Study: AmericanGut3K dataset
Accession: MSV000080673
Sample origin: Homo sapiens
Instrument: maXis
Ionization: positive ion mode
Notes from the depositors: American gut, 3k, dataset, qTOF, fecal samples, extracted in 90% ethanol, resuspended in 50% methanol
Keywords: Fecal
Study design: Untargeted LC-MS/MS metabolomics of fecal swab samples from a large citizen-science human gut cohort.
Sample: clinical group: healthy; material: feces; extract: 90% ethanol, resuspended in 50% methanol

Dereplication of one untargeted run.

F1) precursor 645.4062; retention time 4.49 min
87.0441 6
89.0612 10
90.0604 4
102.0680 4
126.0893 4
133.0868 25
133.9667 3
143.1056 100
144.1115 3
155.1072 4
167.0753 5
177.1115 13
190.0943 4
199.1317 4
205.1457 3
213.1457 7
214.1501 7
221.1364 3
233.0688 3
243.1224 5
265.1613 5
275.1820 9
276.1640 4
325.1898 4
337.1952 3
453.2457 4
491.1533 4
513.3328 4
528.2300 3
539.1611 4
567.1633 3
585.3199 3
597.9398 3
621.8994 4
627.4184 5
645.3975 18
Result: Ion formula C30H61O14+; adduct and structure open.
Fragment ions: 87.0441 = C4H7O2+; 143.1056 = C8H15O2+; 199.1317 = C11H19O3+; 243.1224 = C12H19O5+; 645.3975 = precursor

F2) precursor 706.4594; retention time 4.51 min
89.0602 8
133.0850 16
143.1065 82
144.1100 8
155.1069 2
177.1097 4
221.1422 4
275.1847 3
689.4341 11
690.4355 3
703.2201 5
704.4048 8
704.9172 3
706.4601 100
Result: Ion C32H68NO15+, likely [M+NH4]+ of C32H64O15; structure open.
Fragment ions: 89.0602 = C4H9O2+; 143.1065 = C8H15O2+; 689.4341 = C32H65O15+; 706.4601 = precursor
Structure candidates for C32H64O15 [M+NH4]+, most likely first: CCCCCC(=O)OCCOCCOCCOCCOCCOCCOCCOCCOCCOCCOCCOCCOCCO (in silico): 18%; other: 82%

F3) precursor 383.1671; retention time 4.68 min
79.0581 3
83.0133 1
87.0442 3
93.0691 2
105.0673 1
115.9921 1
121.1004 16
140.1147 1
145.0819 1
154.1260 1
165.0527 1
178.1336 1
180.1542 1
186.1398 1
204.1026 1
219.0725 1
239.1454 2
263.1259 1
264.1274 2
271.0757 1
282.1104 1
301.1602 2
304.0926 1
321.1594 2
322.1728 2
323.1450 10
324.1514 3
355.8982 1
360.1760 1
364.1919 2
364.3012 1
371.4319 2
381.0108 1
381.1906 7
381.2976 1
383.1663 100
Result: Ion C17H28NaO8+, likely [M+Na]+ of C17H28O8; structure open. Class: Carboxylic acids and derivatives.
Fragment ions: 83.0133 = C4H3O2+; 87.0442 = C4H7O2+; 93.0691 = C7H9+; 121.1004 = C9H13+; 165.0527 = C7H10NaO3+; 301.1602 = C13H26NaO6+; 323.1450 = C15H24NaO6+; 383.1663 = precursor
Structure candidates for C17H28O8 [M+Na]+, most likely first: 4,6,8-triacetyloxynonan-2-yl acetate, CC(=O)OC(C)CC(CC(CC(C)OC(C)=O)OC(C)=O)OC(C)=O: 30%; [5-acetyloxy-3,3-bis(2-acetyloxyethyl)pentyl] acetate, CC(=O)OCCC(CCOC(C)=O)(CCOC(C)=O)CCOC(C)=O: 20%; [(2R,3R,4R,5S)-3,4,5-triacetyloxynonan-2-yl] acetate, CCCCC(OC(C)=O)C(OC(C)=O)C(OC(C)=O)C(C)OC(C)=O: 7%; [(2S,3S,4R)-2,3,4-triacetyloxynonyl] acetate, CCCCCC(OC(C)=O)C(OC(C)=O)C(COC(C)=O)OC(C)=O: 4%; other: 39%

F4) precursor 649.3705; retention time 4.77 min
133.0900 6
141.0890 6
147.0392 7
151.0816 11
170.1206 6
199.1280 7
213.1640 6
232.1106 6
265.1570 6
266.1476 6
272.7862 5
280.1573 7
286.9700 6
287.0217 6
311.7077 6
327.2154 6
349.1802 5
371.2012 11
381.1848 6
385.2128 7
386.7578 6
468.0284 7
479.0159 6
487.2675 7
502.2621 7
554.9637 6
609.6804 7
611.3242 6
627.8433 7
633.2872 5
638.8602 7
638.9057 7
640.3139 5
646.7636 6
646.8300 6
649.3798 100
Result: No confident match or formula.

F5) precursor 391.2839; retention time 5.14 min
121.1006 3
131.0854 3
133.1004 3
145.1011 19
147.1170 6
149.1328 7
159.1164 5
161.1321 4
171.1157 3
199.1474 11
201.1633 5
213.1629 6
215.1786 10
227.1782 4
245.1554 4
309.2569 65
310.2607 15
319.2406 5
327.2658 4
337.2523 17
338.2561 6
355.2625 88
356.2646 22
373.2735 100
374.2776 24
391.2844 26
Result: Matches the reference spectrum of 12-Ketolithocholic acid. Formula C24H38O4, ion [M+H]+, structure CC(CCC(=O)O)C1CCC2C3CCC4CC(O)CCC4(C)C3CC(=O)C12C. Belongs to Lipids and lipid-like molecules > Steroids and steroid derivatives.
Fragment ions: 145.1011 = C11H13+; 149.1328 = C11H17+; 161.1321 = C12H17+; 199.1474 = C15H19+; 201.1633 = C15H21+; 213.1629 = C16H21+; 215.1786 = C16H23+; 227.1782 = C17H23+; 309.2569 = C23H33+; 319.2406 = C24H31+; 327.2658 = C23H35O+; 337.2523 = C24H33O+; 355.2625 = C24H35O2+; 373.2735 = C24H37O3+; 391.2844 = precursor

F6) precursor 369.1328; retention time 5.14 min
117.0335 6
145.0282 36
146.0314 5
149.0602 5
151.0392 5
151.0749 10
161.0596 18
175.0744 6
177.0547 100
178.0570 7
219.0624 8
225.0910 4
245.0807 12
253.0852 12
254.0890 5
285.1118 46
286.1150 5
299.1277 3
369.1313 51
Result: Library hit: curcumin; C21H20O6; [M+H]+; COc1cc(C=CC(=O)CC(=O)C=Cc2ccc(O)c(OC)c2)ccc1O. The isomer COc1cc(C=CC(=O)C=C(O)C=Cc2ccc(O)c(OC)c2)ccc1O fits about as well. Compound class: Phenylpropanoids and polyketides > Diarylheptanoids.
Fragment ions: 117.0335 = C8H5O+; 145.0282 = C9H5O2+; 149.0602 = C9H9O2+; 151.0392 = C8H7O3+; 151.0749 = C9H11O2+; 161.0596 = C10H9O2+; 175.0744 = C11H11O2+; 177.0547 = C10H9O3+; 225.0910 = C15H13O2+; 245.0807 = C14H13O4+; 253.0852 = C16H13O3+; 285.1118 = C17H17O4+; 299.1277 = C18H19O4+; 369.1313 = precursor

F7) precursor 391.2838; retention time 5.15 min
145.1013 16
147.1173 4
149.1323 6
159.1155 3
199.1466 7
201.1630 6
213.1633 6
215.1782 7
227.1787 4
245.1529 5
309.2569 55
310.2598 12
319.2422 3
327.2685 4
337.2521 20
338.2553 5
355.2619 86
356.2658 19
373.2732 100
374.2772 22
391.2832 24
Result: [M+H]+, C24H38O4, CC(CCC(=O)O)C1CCC2C3CCC4CC(O)CCC4(C)C3CC(=O)C12C, 12-Ketolithocholic acid [level 2]. Class: Steroids and steroid derivatives.
Fragment ions: 145.1013 = C11H13+; 149.1323 = C11H17+; 199.1466 = C15H19+; 201.1630 = C15H21+; 213.1633 = C16H21+; 215.1782 = C16H23+; 227.1787 = C17H23+; 245.1529 = C16H21O2+; 309.2569 = C23H33+; 319.2422 = C24H31+; 327.2685 = C23H35O+; 337.2521 = C24H33O+; 355.2619 = C24H35O2+; 373.2732 = C24H37O3+; 391.2832 = precursor

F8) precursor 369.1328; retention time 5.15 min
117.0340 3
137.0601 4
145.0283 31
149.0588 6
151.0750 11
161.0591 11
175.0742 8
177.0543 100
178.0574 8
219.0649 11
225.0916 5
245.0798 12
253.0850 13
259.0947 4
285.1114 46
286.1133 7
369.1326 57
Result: Neutral formula C21H20O6 ([M+H]+); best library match curcumin, SMILES COc1cc(C=CC(=O)CC(=O)C=Cc2ccc(O)c(OC)c2)ccc1O. Ambiguous: COc1cc(C=CC(=O)C=C(O)C=Cc2ccc(O)c(OC)c2)ccc1O fits too. Class: Phenylpropanoids and polyketides > Diarylheptanoids.
Fragment ions: 117.0340 = C8H5O+; 137.0601 = C8H9O2+; 145.0283 = C9H5O2+; 149.0588 = C9H9O2+; 151.0750 = C9H11O2+; 161.0591 = C10H9O2+; 175.0742 = C11H11O2+; 177.0543 = C10H9O3+; 219.0649 = C12H11O4+; 225.0916 = C15H13O2+; 245.0798 = C14H13O4+; 253.0850 = C16H13O3+; 259.0947 = C15H15O4+; 285.1114 = C17H17O4+; 369.1326 = precursor

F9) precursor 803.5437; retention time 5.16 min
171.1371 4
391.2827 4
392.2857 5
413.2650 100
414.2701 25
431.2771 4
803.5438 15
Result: Ion formula C48H76NaO8+; adduct and structure open. Class: Steroids and steroid derivatives.
Fragment ions: 171.1371 = C10H19O2+; 413.2650 = C24H38NaO4+; 803.5438 = precursor

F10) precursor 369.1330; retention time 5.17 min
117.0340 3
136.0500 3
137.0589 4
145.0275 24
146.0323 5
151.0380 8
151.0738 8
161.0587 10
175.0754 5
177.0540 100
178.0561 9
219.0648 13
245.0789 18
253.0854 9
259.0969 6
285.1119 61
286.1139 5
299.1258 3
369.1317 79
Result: Level 2: curcumin | C21H20O6 | [M+H]+ | COc1cc(C=CC(=O)CC(=O)C=Cc2ccc(O)c(OC)c2)ccc1O Ambiguous: COc1ccc(C=CC(=O)CC(=O)C=Cc2cccc(O)c2OC)cc1O fits too. (Phenylpropanoids and polyketides > Diarylheptanoids).
Fragment ions: 137.0589 = C8H9O2+; 145.0275 = C9H5O2+; 151.0380 = C8H7O3+; 161.0587 = C10H9O2+; 175.0754 = C11H11O2+; 177.0540 = C10H9O3+; 219.0648 = C12H11O4+; 245.0789 = C14H13O4+; 253.0854 = C16H13O3+; 259.0969 = C15H15O4+; 285.1119 = C17H17O4+; 299.1258 = C18H19O4+; 369.1317 = precursor

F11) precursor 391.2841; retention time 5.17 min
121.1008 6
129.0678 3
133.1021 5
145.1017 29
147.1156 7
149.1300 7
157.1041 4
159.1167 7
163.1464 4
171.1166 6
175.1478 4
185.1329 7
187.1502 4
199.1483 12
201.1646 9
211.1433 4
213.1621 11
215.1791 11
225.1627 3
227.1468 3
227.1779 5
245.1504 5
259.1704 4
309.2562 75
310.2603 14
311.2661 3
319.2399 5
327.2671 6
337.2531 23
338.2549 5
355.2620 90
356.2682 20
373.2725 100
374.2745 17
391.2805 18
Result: [M+H]+ of C24H38O4. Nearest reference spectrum 12-Ketolithocholic acid, CC(CCC(=O)O)C1CCC2C3CCC4CC(O)CCC4(C)C3CC(=O)C12C; the fit is partial, so an isomer is as likely. Class: Lipids and lipid-like molecules / Steroids and steroid derivatives.
Fragment ions: 121.1008 = C9H13+; 145.1017 = C11H13+; 147.1156 = C11H15+; 159.1167 = C12H15+; 171.1166 = C13H15+; 175.1478 = C13H19+; 185.1329 = C14H17+; 199.1483 = C15H19+; 201.1646 = C15H21+; 213.1621 = C16H21+; 215.1791 = C16H23+; 227.1779 = C17H23+; 309.2562 = C23H33+; 319.2399 = C24H31+; 327.2671 = C23H35O+; 337.2531 = C24H33O+; 355.2620 = C24H35O2+; 373.2725 = C24H37O3+; 391.2805 = precursor

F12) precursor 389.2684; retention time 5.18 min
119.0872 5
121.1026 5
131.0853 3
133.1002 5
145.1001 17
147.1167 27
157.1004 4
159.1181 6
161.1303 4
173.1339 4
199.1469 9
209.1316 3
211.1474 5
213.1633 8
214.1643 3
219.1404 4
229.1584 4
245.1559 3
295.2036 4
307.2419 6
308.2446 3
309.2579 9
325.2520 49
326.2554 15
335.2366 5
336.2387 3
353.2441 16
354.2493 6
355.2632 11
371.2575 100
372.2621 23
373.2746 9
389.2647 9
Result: Ion formula C24H37O4+; adduct and structure open. Class: Steroids and steroid derivatives.
Fragment ions: 145.1001 = C11H13+; 147.1167 = C11H15+; 199.1469 = C15H19+; 211.1474 = C16H19+; 213.1633 = C16H21+; 229.1584 = C16H21O+; 307.2419 = C23H31+; 309.2579 = C23H33+; 325.2520 = C23H33O+; 335.2366 = C24H31O+; 371.2575 = C24H35O3+; 389.2647 = precursor

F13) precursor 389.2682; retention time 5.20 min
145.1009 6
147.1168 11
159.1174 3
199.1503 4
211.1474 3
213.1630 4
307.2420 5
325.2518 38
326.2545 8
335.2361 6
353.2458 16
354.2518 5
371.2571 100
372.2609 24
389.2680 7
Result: Ion formula C24H37O4+; adduct and structure open. Class: Steroids and steroid derivatives.
Fragment ions: 145.1009 = C11H13+; 147.1168 = C11H15+; 213.1630 = C16H21+; 307.2420 = C23H31+; 325.2518 = C23H33O+; 335.2361 = C24H31O+; 353.2458 = C24H33O2+; 371.2571 = C24H35O3+; 389.2680 = precursor

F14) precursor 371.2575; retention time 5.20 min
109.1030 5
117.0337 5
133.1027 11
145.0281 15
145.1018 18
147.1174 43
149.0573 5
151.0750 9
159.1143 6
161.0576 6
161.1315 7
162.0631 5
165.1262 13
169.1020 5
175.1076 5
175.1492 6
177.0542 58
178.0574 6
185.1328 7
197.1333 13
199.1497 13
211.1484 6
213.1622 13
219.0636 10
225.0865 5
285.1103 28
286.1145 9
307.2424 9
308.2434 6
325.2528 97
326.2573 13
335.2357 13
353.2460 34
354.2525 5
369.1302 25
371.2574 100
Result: Ion formula C24H35O3+; adduct and structure open. Class: Steroids and steroid derivatives.
Fragment ions: 117.0337 = C8H5O+; 145.0281 = C9H5O2+; 145.1018 = C11H13+; 147.1174 = C11H15+; 151.0750 = C9H11O2+; 161.1315 = C12H17+; 165.1262 = C11H17O+; 177.0542 = C10H9O3+; 185.1328 = C14H17+; 197.1333 = C15H17+; 211.1484 = C16H19+; 213.1622 = C16H21+; 307.2424 = C23H31+; 325.2528 = C23H33O+; 335.2357 = C24H31O+; 353.2460 = C24H33O2+; 371.2574 = precursor

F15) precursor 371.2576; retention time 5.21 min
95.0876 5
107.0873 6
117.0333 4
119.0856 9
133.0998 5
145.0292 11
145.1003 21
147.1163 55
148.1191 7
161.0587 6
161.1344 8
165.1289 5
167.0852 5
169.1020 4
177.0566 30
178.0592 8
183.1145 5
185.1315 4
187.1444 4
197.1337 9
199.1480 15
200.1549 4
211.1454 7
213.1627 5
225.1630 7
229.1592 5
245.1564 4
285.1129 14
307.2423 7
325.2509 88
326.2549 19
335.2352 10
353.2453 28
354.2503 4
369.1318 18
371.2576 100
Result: Ion formula C24H35O3+; adduct and structure open. Class: Steroids and steroid derivatives.
Fragment ions: 117.0333 = C8H5O+; 119.0856 = C9H11+; 145.1003 = C11H13+; 147.1163 = C11H15+; 161.0587 = C10H9O2+; 167.0852 = C13H11+; 185.1315 = C14H17+; 199.1480 = C15H19+; 213.1627 = C16H21+; 225.1630 = C17H21+; 229.1592 = C16H21O+; 307.2423 = C23H31+; 325.2509 = C23H33O+; 335.2352 = C24H31O+; 353.2453 = C24H33O2+; 371.2576 = precursor

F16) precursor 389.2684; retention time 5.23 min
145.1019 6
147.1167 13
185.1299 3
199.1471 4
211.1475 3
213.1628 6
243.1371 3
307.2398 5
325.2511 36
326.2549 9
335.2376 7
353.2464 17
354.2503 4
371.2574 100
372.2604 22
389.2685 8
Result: Ion formula C24H37O4+; adduct and structure open. Class: Steroids and steroid derivatives.
Fragment ions: 147.1167 = C11H15+; 199.1471 = C15H19+; 213.1628 = C16H21+; 307.2398 = C23H31+; 325.2511 = C23H33O+; 335.2376 = C24H31O+; 353.2464 = C24H33O2+; 371.2574 = C24H35O3+; 389.2685 = precursor

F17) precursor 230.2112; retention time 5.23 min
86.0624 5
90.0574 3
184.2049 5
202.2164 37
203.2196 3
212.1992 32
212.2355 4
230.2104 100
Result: Ion C13H28NO2+, likely [M+H]+ of C13H27NO2; structure open.
Fragment ions: 184.2049 = C12H26N+; 202.2164 = C12H28NO+; 212.1992 = C13H26NO+; 230.2104 = precursor

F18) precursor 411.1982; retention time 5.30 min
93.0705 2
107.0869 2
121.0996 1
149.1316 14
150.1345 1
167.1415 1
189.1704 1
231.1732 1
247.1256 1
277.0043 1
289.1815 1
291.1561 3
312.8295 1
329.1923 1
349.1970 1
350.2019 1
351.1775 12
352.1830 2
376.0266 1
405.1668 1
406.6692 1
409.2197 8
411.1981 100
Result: Ion C19H32NaO8+, likely [M+Na]+ of C19H32O8; structure open. Class: Carboxylic acids and derivatives.
Fragment ions: 93.0705 = C7H9+; 149.1316 = C11H17+; 231.1732 = C16H23O+; 291.1561 = C15H24NaO4+; 329.1923 = C15H30NaO6+; 349.1970 = C18H30NaO5+; 351.1775 = C17H28NaO6+; 411.1981 = precursor
